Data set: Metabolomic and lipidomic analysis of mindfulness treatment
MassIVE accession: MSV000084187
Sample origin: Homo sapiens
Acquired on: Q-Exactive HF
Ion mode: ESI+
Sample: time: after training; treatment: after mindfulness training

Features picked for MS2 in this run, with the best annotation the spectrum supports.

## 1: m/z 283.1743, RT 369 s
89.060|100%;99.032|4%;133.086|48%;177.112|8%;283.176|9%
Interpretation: Hexaethylene glycol, OCCOCCOCCOCCOCCOCCO or a close isomer (C12H26O7, [M+H]+). Likely class: Organooxygen compounds. (p = 0.94).
Ranked candidates for C12H26O7 [M+H]+: Hexaethylene glycol, OCCOCCOCCOCCOCCOCCO 47%; something else 53%
Assigned peaks: 89.060: C4H9O2+; 133.086: C6H13O3+; 177.112: C8H17O4+; 283.176: precursor

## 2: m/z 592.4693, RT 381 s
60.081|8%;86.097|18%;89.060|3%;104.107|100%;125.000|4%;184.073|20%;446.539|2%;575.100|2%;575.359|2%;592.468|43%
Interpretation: Lipid LPC O-24:1 (C32H66NO6P, [M+H]+); chains and positions are not fixed. (p = 0.95).
Assigned peaks: 60.081: C3H10N+; 86.097: C5H12N+; 104.107: C5H14NO+; 125.000: C2H6O4P+; 184.073: C5H15NO4P+; 592.468: precursor

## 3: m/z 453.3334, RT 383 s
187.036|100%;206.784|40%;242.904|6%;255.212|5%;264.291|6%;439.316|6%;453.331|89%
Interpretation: Not annotated.

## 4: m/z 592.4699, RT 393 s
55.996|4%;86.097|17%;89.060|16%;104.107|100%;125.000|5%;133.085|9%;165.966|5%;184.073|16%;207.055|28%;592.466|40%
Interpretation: Lipid LPC O-24:1 (C32H66NO6P, [M+H]+); chains and positions are not fixed. (p = 0.90).
Assigned peaks: 86.097: C5H12N+; 104.107: C5H14NO+; 125.000: C2H6O4P+; 184.073: C5H15NO4P+; 592.466: precursor

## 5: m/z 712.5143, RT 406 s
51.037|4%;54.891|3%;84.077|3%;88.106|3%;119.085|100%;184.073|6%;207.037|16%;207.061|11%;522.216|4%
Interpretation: Not annotated.

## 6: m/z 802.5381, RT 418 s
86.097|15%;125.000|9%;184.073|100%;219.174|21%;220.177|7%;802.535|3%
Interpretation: [M+H]+ of PC 38:8, C46H76NO8P (rule-based lipid annotation).
Assigned peaks: 86.097: C5H12N+; 125.000: C2H6O4P+; 184.073: C5H15NO4P+; 219.174: C15H23O+; 802.535: precursor

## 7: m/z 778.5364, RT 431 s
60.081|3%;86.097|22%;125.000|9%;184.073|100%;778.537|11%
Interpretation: phosphatidylcholine; PC 36:6; C44H76NO8P; [M+H]+.
Assigned peaks: 86.097: C5H12N+; 125.000: C2H6O4P+; 184.073: C5H15NO4P+; 778.537: precursor

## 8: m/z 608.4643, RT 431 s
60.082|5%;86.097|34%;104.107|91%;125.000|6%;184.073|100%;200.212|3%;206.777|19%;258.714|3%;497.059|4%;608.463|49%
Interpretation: Lipid: LPC 24:0 (C32H66NO7P, [M+H]+). The spectrum gives chain length, not branching or attachment site.
Assigned peaks: 60.082: C3H10N+; 86.097: C5H12N+; 104.107: C5H14NO+; 125.000: C2H6O4P+; 184.073: C5H15NO4P+; 608.463: precursor
